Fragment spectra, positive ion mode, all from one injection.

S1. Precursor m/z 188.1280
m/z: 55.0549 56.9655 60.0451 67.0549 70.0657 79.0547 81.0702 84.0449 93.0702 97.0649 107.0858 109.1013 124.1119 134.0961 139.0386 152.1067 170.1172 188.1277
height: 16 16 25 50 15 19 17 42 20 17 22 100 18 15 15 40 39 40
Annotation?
Best ion formula, uncertain: C9H18NO3+. Confidence 0.66. Collision energy 27.5.
Peaks: m/z 188.1277 C9H18NO3+ (precursor) | m/z 170.1172 C9H16NO2+ | m/z 152.1067 C9H14NO+ | m/z 134.0961 C9H12N+ | m/z 124.1119 C8H14N+ | m/z 109.1013 C8H13+ | m/z 107.0858 C8H11+ | m/z 97.0649 C6H9O+ | m/z 93.0702 C7H9+ | m/z 84.0449 C4H6NO+ | m/z 81.0702 C6H9+ | m/z 79.0547 C6H7+ | m/z 70.0657 C4H8N+ | m/z 67.0549 C5H7+ | m/z 60.0451 C2H6NO+ | m/z 55.0549 C4H7+

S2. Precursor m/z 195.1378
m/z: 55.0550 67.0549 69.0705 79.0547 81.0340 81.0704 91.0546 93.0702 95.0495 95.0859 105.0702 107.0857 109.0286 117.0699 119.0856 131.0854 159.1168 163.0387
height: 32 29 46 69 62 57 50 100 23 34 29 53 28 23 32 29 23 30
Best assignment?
The ion is C12H19O2+. Confidence 1.00. Collision energy 27.5.
Peaks: m/z 159.1168 C12H15+ | m/z 131.0854 C10H11+ | m/z 119.0856 C9H11+ | m/z 117.0699 C9H9+ | m/z 109.0286 C6H5O2+ | m/z 107.0857 C8H11+ | m/z 105.0702 C8H9+ | m/z 95.0859 C7H11+ | m/z 95.0495 C6H7O+ | m/z 93.0702 C7H9+ | m/z 91.0546 C7H7+ | m/z 81.0704 C6H9+ | m/z 81.0340 C5H5O+ | m/z 79.0547 C6H7+ | m/z 69.0705 C5H9+ | m/z 67.0549 C5H7+ | m/z 55.0550 C4H7+

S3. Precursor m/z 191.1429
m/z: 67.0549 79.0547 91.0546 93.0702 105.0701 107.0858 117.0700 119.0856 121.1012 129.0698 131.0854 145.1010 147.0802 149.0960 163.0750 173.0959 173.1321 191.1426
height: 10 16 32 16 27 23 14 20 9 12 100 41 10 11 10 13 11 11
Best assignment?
The ion is C13H19O+. Confidence 1.00. Collision energy 27.5.
Peaks: m/z 191.1426 C13H19O+ (precursor) | m/z 173.1321 C13H17+ | m/z 149.0960 C10H13O+ | m/z 147.0802 C10H11O+ | m/z 145.1010 C11H13+ | m/z 131.0854 C10H11+ | m/z 129.0698 C10H9+ | m/z 121.1012 C9H13+ | m/z 119.0856 C9H11+ | m/z 117.0700 C9H9+ | m/z 107.0858 C8H11+ | m/z 105.0701 C8H9+ | m/z 93.0702 C7H9+ | m/z 91.0546 C7H7+ | m/z 79.0547 C6H7+ | m/z 67.0549 C5H7+

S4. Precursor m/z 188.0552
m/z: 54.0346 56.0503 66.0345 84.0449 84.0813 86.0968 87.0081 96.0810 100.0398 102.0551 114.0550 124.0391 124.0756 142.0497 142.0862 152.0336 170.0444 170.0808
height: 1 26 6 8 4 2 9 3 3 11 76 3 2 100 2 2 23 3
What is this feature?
The ion is C7H10NO5+. Likely class: Carboxylic acids and derivatives. Confidence 1.00. Collision energy 27.5.
Peaks: m/z 170.0444 C7H8NO4+ | m/z 142.0497 C6H8NO3+ | m/z 114.0550 C5H8NO2+ | m/z 102.0551 C4H8NO2+ | m/z 87.0081 C3H3O3+ | m/z 84.0449 C4H6NO+ | m/z 66.0345 C4H4N+ | m/z 56.0503 C3H6N+

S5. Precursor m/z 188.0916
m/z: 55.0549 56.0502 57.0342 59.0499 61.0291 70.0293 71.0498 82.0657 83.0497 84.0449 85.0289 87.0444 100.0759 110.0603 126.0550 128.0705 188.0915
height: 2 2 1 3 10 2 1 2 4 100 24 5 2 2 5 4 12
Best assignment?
The ion is C8H14NO4+. Confidence 1.00. Collision energy 27.5.
Peaks: m/z 188.0915 C8H14NO4+ (precursor) | m/z 126.0550 C6H8NO2+ | m/z 87.0444 C4H7O2+ | m/z 85.0289 C4H5O2+ | m/z 84.0449 C4H6NO+ | m/z 61.0291 C2H5O2+

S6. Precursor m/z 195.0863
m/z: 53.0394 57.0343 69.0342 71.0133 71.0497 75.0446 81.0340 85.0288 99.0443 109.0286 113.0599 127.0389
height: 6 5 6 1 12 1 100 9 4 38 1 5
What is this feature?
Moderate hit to Quebrachitol, COC1C(O)C(O)C(O)C(O)C1O; C7H14O6 as [M+H]+. The formula is firmer than the structure. Compound class: Organic oxygen compounds > Organooxygen compounds. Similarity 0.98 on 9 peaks. Collision energy 27.5.
Peaks: m/z 127.0389 C6H7O3+ | m/z 113.0599 C6H9O2+ | m/z 109.0286 C6H5O2+ | m/z 99.0443 C5H7O2+ | m/z 85.0288 C4H5O2+ | m/z 81.0340 C5H5O+ | m/z 71.0497 C4H7O+ | m/z 69.0342 C4H5O+ | m/z 53.0394 C4H5+

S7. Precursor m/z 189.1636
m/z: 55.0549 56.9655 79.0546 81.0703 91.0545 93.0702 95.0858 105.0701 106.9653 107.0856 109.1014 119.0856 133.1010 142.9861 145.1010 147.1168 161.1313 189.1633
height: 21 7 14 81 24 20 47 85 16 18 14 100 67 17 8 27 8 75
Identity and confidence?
The ion is C14H21+. Confidence 1.00. Collision energy 27.5.
Peaks: m/z 189.1633 C14H21+ (precursor) | m/z 147.1168 C11H15+ | m/z 145.1010 C11H13+ | m/z 133.1010 C10H13+ | m/z 119.0856 C9H11+ | m/z 109.1014 C8H13+ | m/z 107.0856 C8H11+ | m/z 105.0701 C8H9+ | m/z 95.0858 C7H11+ | m/z 93.0702 C7H9+ | m/z 91.0545 C7H7+ | m/z 81.0703 C6H9+ | m/z 79.0546 C6H7+ | m/z 55.0549 C4H7+

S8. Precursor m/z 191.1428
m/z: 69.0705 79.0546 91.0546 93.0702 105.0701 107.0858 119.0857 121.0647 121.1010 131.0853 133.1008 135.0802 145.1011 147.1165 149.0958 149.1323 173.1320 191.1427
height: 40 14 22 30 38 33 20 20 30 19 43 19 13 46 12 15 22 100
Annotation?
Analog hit: Dihydrojasmonic Acid | CCCCCC1C(=O)CCC1CC(=O)O | [M+H-2H2O]+ | delta +14.0157 | +CH2. Ion formula C13H19O+. Reads as one more CH2 (methylated form or homolog). The formula is firmer than the structure. Collision energy 27.5.
Peaks: m/z 191.1427 C13H19O+ (precursor) | m/z 173.1320 C13H17+ | m/z 149.1323 C11H17+ | m/z 149.0958 C10H13O+ | m/z 147.1165 C11H15+ | m/z 145.1011 C11H13+ | m/z 135.0802 C9H11O+ | m/z 133.1008 C10H13+ | m/z 131.0853 C10H11+ | m/z 121.1010 C9H13+ | m/z 121.0647 C8H9O+ | m/z 119.0857 C9H11+ | m/z 107.0858 C8H11+ | m/z 105.0701 C8H9+ | m/z 93.0702 C7H9+ | m/z 91.0546 C7H7+ | m/z 79.0546 C6H7+ | m/z 69.0705 C5H9+

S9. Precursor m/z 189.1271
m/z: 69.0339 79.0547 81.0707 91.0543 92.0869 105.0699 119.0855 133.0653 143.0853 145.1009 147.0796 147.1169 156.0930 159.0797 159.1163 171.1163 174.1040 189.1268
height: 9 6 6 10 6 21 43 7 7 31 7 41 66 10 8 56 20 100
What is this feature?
The ion is C13H17O+. Confidence 1.00. Collision energy 27.5.
Peaks: m/z 189.1268 C13H17O+ (precursor) | m/z 174.1040 C12H14O+• | m/z 171.1163 C13H15+ | m/z 159.1163 C12H15+ | m/z 159.0797 C11H11O+ | m/z 156.0930 C12H12+• | m/z 147.1169 C11H15+ | m/z 145.1009 C11H13+ | m/z 143.0853 C11H11+ | m/z 133.0653 C9H9O+ | m/z 119.0855 C9H11+ | m/z 105.0699 C8H9+ | m/z 91.0543 C7H7+ | m/z 81.0707 C6H9+ | m/z 79.0547 C6H7+ | m/z 69.0339 C4H5O+

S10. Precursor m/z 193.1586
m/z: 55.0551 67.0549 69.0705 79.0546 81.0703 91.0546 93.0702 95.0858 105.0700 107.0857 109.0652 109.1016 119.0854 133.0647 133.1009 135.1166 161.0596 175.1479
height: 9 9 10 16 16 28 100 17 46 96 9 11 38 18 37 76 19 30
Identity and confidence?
Likely formula C13H20O ([M+H]+, ion C13H21O+). Confidence 0.76. Collision energy 27.5.
Candidates for C13H20O [M+H]+, with the chance of each: Ionone, CC(=O)C=CC1C(C)=CCCC1(C)C 9% | 1-(3-methyl-6-prop-1-en-2-ylcyclohex-2-en-1-yl)propan-2-one, C=C(C)C1CCC(C)=CC1CC(C)=O 5% | pseudoionone, CC(=O)C=CC=C(C)CCC=C(C)C 4% | not listed 82%
Peaks: m/z 175.1479 C13H19+ | m/z 135.1166 C10H15+ | m/z 133.1009 C10H13+ | m/z 119.0854 C9H11+ | m/z 109.1016 C8H13+ | m/z 109.0652 C7H9O+ | m/z 107.0857 C8H11+ | m/z 105.0700 C8H9+ | m/z 95.0858 C7H11+ | m/z 93.0702 C7H9+ | m/z 91.0546 C7H7+ | m/z 81.0703 C6H9+ | m/z 79.0546 C6H7+ | m/z 69.0705 C5H9+ | m/z 67.0549 C5H7+ | m/z 55.0551 C4H7+

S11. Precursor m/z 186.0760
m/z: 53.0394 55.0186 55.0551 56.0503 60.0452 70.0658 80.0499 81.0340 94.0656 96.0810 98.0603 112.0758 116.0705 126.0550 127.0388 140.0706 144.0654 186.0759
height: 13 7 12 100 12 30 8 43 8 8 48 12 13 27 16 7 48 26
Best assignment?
The ion is C8H12NO4+. Confidence 1.00. Collision energy 27.5.
Candidates for C8H13NO5 [M+H-H2O]+, with the chance of each: N2-Acetyl-aminoadipate, CC(=O)NC(CCCC(=O)O)C(=O)O 13% | not listed 87%
Peaks: m/z 186.0759 C8H12NO4+ (precursor) | m/z 144.0654 C6H10NO3+ | m/z 140.0706 C7H10NO2+ | m/z 127.0388 C6H7O3+ | m/z 126.0550 C6H8NO2+ | m/z 116.0705 C5H10NO2+ | m/z 112.0758 C6H10NO+ | m/z 98.0603 C5H8NO+ | m/z 96.0810 C6H10N+ | m/z 94.0656 C6H8N+ | m/z 81.0340 C5H5O+ | m/z 80.0499 C5H6N+ | m/z 70.0658 C4H8N+ | m/z 60.0452 C2H6NO+ | m/z 56.0503 C3H6N+ | m/z 55.0551 C4H7+ | m/z 55.0186 C3H3O+ | m/z 53.0394 C4H5+

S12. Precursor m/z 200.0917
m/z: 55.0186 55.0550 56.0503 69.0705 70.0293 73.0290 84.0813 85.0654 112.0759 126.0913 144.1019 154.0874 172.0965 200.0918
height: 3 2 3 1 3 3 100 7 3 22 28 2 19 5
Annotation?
The ion is C9H14NO4+. Confidence 0.99. Collision energy 27.5.
Candidates for C9H13NO4 [M+H]+, with the chance of each: 1-(2-oxopropanoyl)piperidine-2-carboxylic acid, CC(=O)C(=O)N1CCCCC1C(=O)O 16% | not listed 84%
Peaks: m/z 200.0918 C9H14NO4+ (precursor) | m/z 172.0965 C8H14NO3+ | m/z 144.1019 C7H14NO2+ | m/z 126.0913 C7H12NO+ | m/z 85.0654 C5H9O+ | m/z 84.0813 C5H10N+

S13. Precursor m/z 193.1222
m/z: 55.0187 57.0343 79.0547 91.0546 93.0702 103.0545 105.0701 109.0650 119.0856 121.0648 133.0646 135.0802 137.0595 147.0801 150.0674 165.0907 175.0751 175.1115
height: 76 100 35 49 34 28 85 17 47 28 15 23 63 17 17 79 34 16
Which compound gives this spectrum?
The ion is C12H17O2+. Confidence 1.00. Collision energy 27.5.
Peaks: m/z 175.1115 C12H15O+ | m/z 165.0907 C10H13O2+ | m/z 150.0674 C9H10O2+• | m/z 147.0801 C10H11O+ | m/z 137.0595 C8H9O2+ | m/z 135.0802 C9H11O+ | m/z 133.0646 C9H9O+ | m/z 121.0648 C8H9O+ | m/z 119.0856 C9H11+ | m/z 109.0650 C7H9O+ | m/z 105.0701 C8H9+ | m/z 103.0545 C8H7+ | m/z 93.0702 C7H9+ | m/z 91.0546 C7H7+ | m/z 79.0547 C6H7+ | m/z 57.0343 C3H5O+ | m/z 55.0187 C3H3O+

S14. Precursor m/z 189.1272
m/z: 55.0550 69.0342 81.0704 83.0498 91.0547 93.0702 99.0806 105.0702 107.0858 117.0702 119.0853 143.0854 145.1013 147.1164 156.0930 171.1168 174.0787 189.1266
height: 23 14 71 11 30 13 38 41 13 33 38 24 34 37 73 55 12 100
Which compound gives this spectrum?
The ion is C13H17O+. Confidence 0.97. Collision energy 27.5.
Peaks: m/z 189.1266 C13H17O+ (precursor) | m/z 171.1168 C13H15+ | m/z 156.0930 C12H12+• | m/z 147.1164 C11H15+ | m/z 145.1013 C11H13+ | m/z 143.0854 C11H11+ | m/z 119.0853 C9H11+ | m/z 117.0702 C9H9+ | m/z 107.0858 C8H11+ | m/z 105.0702 C8H9+ | m/z 99.0806 C6H11O+ | m/z 93.0702 C7H9+ | m/z 91.0547 C7H7+ | m/z 83.0498 C5H7O+ | m/z 81.0704 C6H9+ | m/z 69.0342 C4H5O+ | m/z 55.0550 C4H7+

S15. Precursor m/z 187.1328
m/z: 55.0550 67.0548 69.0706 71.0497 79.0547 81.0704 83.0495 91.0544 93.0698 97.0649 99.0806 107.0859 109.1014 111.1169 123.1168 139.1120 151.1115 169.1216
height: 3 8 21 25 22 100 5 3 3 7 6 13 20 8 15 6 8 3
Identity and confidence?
The ion is C10H19O3+. Confidence 1.00. Collision energy 27.5.
Peaks: m/z 151.1115 C10H15O+ | m/z 139.1120 C9H15O+ | m/z 123.1168 C9H15+ | m/z 111.1169 C8H15+ | m/z 109.1014 C8H13+ | m/z 107.0859 C8H11+ | m/z 99.0806 C6H11O+ | m/z 97.0649 C6H9O+ | m/z 83.0495 C5H7O+ | m/z 81.0704 C6H9+ | m/z 79.0547 C6H7+ | m/z 71.0497 C4H7O+ | m/z 69.0706 C5H9+ | m/z 67.0548 C5H7+

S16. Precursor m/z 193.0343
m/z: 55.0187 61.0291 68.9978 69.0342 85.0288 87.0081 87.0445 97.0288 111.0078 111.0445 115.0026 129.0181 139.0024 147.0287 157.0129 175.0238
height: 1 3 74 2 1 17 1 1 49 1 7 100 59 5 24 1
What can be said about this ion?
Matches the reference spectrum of Citric acid. Formula C6H8O7, ion [M+H]+, structure O=C(O)CC(O)(CC(=O)O)C(=O)O. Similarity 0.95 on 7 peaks. Collision energy 27.5.
Peaks: m/z 157.0129 C6H5O5+ | m/z 129.0181 C5H5O4+ | m/z 115.0026 C4H3O4+ | m/z 111.0078 C5H3O3+ | m/z 87.0081 C3H3O3+ | m/z 68.9978 C3HO2+

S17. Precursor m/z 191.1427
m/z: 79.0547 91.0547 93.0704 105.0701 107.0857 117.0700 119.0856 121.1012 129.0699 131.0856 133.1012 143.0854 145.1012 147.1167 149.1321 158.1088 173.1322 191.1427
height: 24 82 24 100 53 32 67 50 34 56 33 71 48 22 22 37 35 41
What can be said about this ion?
The ion is C13H19O+. Confidence 1.00. Collision energy 27.5.
Peaks: m/z 191.1427 C13H19O+ (precursor) | m/z 173.1322 C13H17+ | m/z 158.1088 C12H14+• | m/z 149.1321 C11H17+ | m/z 147.1167 C11H15+ | m/z 145.1012 C11H13+ | m/z 143.0854 C11H11+ | m/z 133.1012 C10H13+ | m/z 131.0856 C10H11+ | m/z 129.0699 C10H9+ | m/z 121.1012 C9H13+ | m/z 119.0856 C9H11+ | m/z 117.0700 C9H9+ | m/z 107.0857 C8H11+ | m/z 105.0701 C8H9+ | m/z 93.0704 C7H9+ | m/z 91.0547 C7H7+ | m/z 79.0547 C6H7+

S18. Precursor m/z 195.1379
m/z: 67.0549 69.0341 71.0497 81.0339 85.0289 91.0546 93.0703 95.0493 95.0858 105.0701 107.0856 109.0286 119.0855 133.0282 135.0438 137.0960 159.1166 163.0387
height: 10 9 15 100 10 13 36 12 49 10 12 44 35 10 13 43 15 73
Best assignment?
The ion is C12H19O2+. Confidence 0.99. Collision energy 27.5.
Peaks: m/z 159.1166 C12H15+ | m/z 137.0960 C9H13O+ | m/z 119.0855 C9H11+ | m/z 109.0286 C6H5O2+ | m/z 107.0856 C8H11+ | m/z 105.0701 C8H9+ | m/z 95.0858 C7H11+ | m/z 95.0493 C6H7O+ | m/z 93.0703 C7H9+ | m/z 91.0546 C7H7+ | m/z 85.0289 C4H5O2+ | m/z 81.0339 C5H5O+ | m/z 71.0497 C4H7O+ | m/z 69.0341 C4H5O+ | m/z 67.0549 C5H7+

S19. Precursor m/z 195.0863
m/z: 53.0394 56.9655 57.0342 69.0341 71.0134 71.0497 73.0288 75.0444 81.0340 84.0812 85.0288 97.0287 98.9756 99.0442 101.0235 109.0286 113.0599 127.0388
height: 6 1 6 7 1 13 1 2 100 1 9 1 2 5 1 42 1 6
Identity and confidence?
Level 3: C7H14O6 | [M+H]+ | Quebrachitol or isomer | COC1C(O)C(O)C(O)C(O)C1O. Belongs to Organooxygen compounds. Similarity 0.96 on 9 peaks. Collision energy 27.5.
Peaks: m/z 127.0388 C6H7O3+ | m/z 113.0599 C6H9O2+ | m/z 109.0286 C6H5O2+ | m/z 99.0442 C5H7O2+ | m/z 85.0288 C4H5O2+ | m/z 81.0340 C5H5O+ | m/z 71.0497 C4H7O+ | m/z 69.0341 C4H5O+ | m/z 53.0394 C4H5+

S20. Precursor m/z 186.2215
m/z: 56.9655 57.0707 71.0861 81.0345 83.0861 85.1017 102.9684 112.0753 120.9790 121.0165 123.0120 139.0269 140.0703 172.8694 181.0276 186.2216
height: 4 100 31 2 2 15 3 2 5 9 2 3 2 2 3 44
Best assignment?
The ion is C12H28N+. Confidence 1.00. Collision energy 27.5.
Peaks: m/z 186.2216 C12H28N+ (precursor) | m/z 85.1017 C6H13+ | m/z 71.0861 C5H11+ | m/z 57.0707 C4H9+

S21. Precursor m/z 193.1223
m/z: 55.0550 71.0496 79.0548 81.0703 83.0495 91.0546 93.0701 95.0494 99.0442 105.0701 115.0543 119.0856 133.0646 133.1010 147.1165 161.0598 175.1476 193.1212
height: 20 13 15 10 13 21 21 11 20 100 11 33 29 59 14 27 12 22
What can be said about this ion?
The ion is C12H17O2+. Confidence 1.00. Collision energy 27.5.
Peaks: m/z 193.1212 C12H17O2+ (precursor) | m/z 147.1165 C11H15+ | m/z 133.1010 C10H13+ | m/z 133.0646 C9H9O+ | m/z 119.0856 C9H11+ | m/z 115.0543 C9H7+ | m/z 105.0701 C8H9+ | m/z 99.0442 C5H7O2+ | m/z 95.0494 C6H7O+ | m/z 93.0701 C7H9+ | m/z 91.0546 C7H7+ | m/z 83.0495 C5H7O+ | m/z 81.0703 C6H9+ | m/z 79.0548 C6H7+ | m/z 71.0496 C4H7O+ | m/z 55.0550 C4H7+

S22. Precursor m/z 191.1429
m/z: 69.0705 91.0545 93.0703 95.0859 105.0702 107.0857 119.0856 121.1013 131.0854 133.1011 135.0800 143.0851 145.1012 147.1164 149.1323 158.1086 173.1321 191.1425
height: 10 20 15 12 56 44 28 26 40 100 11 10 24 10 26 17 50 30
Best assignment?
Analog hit: Dihydrojasmonic Acid | CCCCCC1C(=O)CCC1CC(=O)O | [M+H-2H2O]+ | delta +14.0157 | +CH2. Ion formula C13H19O+. Probably one more CH2 (methylated form or homolog); the site is not known. The formula is firmer than the structure. Collision energy 27.5.
Peaks: m/z 191.1425 C13H19O+ (precursor) | m/z 173.1321 C13H17+ | m/z 158.1086 C12H14+• | m/z 149.1323 C11H17+ | m/z 147.1164 C11H15+ | m/z 145.1012 C11H13+ | m/z 143.0851 C11H11+ | m/z 135.0800 C9H11O+ | m/z 133.1011 C10H13+ | m/z 131.0854 C10H11+ | m/z 121.1013 C9H13+ | m/z 119.0856 C9H11+ | m/z 107.0857 C8H11+ | m/z 105.0702 C8H9+ | m/z 95.0859 C7H11+ | m/z 93.0703 C7H9+ | m/z 91.0545 C7H7+ | m/z 69.0705 C5H9+

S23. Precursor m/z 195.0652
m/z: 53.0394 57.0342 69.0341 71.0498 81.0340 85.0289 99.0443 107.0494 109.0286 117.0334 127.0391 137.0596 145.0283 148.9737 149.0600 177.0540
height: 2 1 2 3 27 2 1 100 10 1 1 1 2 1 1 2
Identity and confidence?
Likely formula C10H10O4 ([M+H]+, ion C10H11O4+). Confidence 0.98. Collision energy 27.5.
Peaks: m/z 109.0286 C6H5O2+ | m/z 107.0494 C7H7O+ | m/z 81.0340 C5H5O+

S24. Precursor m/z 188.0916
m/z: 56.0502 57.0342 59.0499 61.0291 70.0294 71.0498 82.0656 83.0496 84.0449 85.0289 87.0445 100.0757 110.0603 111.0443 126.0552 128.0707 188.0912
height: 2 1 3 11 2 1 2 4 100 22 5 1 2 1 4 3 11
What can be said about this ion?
The ion is C8H14NO4+. Confidence 1.00. Collision energy 27.5.
Peaks: m/z 188.0912 C8H14NO4+ (precursor) | m/z 126.0552 C6H8NO2+ | m/z 87.0445 C4H7O2+ | m/z 85.0289 C4H5O2+ | m/z 84.0449 C4H6NO+ | m/z 83.0496 C5H7O+ | m/z 61.0291 C2H5O2+

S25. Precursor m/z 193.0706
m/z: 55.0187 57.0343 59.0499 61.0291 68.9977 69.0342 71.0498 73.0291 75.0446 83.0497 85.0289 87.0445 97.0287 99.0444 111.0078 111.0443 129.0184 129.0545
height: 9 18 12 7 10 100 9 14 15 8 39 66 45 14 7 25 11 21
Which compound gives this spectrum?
Likely formula C7H12O6 ([M+H]+, ion C7H13O6+). Confidence 0.97. Collision energy 27.5.
Candidates for C7H12O6 [M+H]+, with the chance of each: 3,4-dihydroxy-6-(hydroxymethyl)-5-methoxyoxan-2-one, COC1C(CO)OC(=O)C(O)C1O 5% | COCC(O)C1OC(=O)C(O)C1O (in silico) 5% | not listed 90%
Peaks: m/z 129.0545 C6H9O3+ | m/z 129.0184 C5H5O4+ | m/z 111.0443 C6H7O2+ | m/z 111.0078 C5H3O3+ | m/z 99.0444 C5H7O2+ | m/z 97.0287 C5H5O2+ | m/z 87.0445 C4H7O2+ | m/z 85.0289 C4H5O2+ | m/z 83.0497 C5H7O+ | m/z 75.0446 C3H7O2+ | m/z 73.0291 C3H5O2+ | m/z 71.0498 C4H7O+ | m/z 69.0342 C4H5O+ | m/z 68.9977 C3HO2+ | m/z 61.0291 C2H5O2+ | m/z 59.0499 C3H7O+ | m/z 57.0343 C3H5O+ | m/z 55.0187 C3H3O+

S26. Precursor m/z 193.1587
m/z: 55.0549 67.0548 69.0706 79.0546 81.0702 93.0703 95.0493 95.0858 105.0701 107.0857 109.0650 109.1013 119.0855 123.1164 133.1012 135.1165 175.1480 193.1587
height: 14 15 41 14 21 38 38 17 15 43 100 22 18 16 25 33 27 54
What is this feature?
The ion is C13H21O+. Confidence 1.00. Collision energy 27.5.
Candidates for C13H20O [M+H]+, with the chance of each: Ionone, CC(=O)C=CC1C(C)=CCCC1(C)C 39% | pseudoionone, CC(=O)C=CC=C(C)CCC=C(C)C 10% | 7-methyl-4-propan-2-yl-1,3,3a,4,5,7a-hexahydroinden-2-one, CC1=CCC(C(C)C)C2CC(=O)CC12 4% | not listed 47%
Peaks: m/z 193.1587 C13H21O+ (precursor) | m/z 175.1480 C13H19+ | m/z 135.1165 C10H15+ | m/z 133.1012 C10H13+ | m/z 123.1164 C9H15+ | m/z 119.0855 C9H11+ | m/z 109.1013 C8H13+ | m/z 109.0650 C7H9O+ | m/z 107.0857 C8H11+ | m/z 105.0701 C8H9+ | m/z 95.0858 C7H11+ | m/z 95.0493 C6H7O+ | m/z 93.0703 C7H9+ | m/z 81.0702 C6H9+ | m/z 79.0546 C6H7+ | m/z 69.0706 C5H9+ | m/z 67.0548 C5H7+ | m/z 55.0549 C4H7+

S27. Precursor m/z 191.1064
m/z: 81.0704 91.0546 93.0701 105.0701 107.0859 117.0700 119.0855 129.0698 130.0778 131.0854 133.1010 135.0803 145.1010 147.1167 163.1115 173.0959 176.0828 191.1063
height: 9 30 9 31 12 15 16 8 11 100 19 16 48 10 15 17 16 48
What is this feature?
The ion is C12H15O2+. Confidence 1.00. Collision energy 27.5.
Peaks: m/z 191.1063 C12H15O2+ (precursor) | m/z 176.0828 C11H12O2+• | m/z 173.0959 C12H13O+ | m/z 163.1115 C11H15O+ | m/z 147.1167 C11H15+ | m/z 145.1010 C11H13+ | m/z 135.0803 C9H11O+ | m/z 133.1010 C10H13+ | m/z 131.0854 C10H11+ | m/z 130.0778 C10H10+• | m/z 129.0698 C10H9+ | m/z 119.0855 C9H11+ | m/z 117.0700 C9H9+ | m/z 107.0859 C8H11+ | m/z 105.0701 C8H9+ | m/z 93.0701 C7H9+ | m/z 91.0546 C7H7+ | m/z 81.0704 C6H9+

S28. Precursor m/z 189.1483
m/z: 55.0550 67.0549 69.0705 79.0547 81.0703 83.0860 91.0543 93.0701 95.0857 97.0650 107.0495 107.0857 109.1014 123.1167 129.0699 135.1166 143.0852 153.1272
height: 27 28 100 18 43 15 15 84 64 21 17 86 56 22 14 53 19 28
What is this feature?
Likely formula C10H20O3 ([M+H]+, ion C10H21O3+). Confidence 0.96. Collision energy 27.5.
Peaks: m/z 153.1272 C10H17O+ | m/z 135.1166 C10H15+ | m/z 123.1167 C9H15+ | m/z 109.1014 C8H13+ | m/z 107.0857 C8H11+ | m/z 97.0650 C6H9O+ | m/z 95.0857 C7H11+ | m/z 93.0701 C7H9+ | m/z 91.0543 C7H7+ | m/z 83.0860 C6H11+ | m/z 81.0703 C6H9+ | m/z 79.0547 C6H7+ | m/z 69.0705 C5H9+ | m/z 67.0549 C5H7+ | m/z 55.0550 C4H7+

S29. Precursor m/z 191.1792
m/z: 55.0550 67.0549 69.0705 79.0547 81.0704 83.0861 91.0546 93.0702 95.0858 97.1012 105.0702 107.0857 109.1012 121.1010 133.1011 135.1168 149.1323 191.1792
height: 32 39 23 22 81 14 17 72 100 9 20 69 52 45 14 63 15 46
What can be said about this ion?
The ion is C14H23+. Confidence 1.00. Collision energy 27.5.
Peaks: m/z 191.1792 C14H23+ (precursor) | m/z 149.1323 C11H17+ | m/z 135.1168 C10H15+ | m/z 133.1011 C10H13+ | m/z 121.1010 C9H13+ | m/z 109.1012 C8H13+ | m/z 107.0857 C8H11+ | m/z 105.0702 C8H9+ | m/z 97.1012 C7H13+ | m/z 95.0858 C7H11+ | m/z 93.0702 C7H9+ | m/z 91.0546 C7H7+ | m/z 83.0861 C6H11+ | m/z 81.0704 C6H9+ | m/z 79.0547 C6H7+ | m/z 69.0705 C5H9+ | m/z 67.0549 C5H7+ | m/z 55.0550 C4H7+

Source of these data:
Source given for the study: Cercis glabra
Mass spectrometer: Q Exactive
Dataset: Reference metabolome of Cercis glabra, several tissues, redundant spectra removed
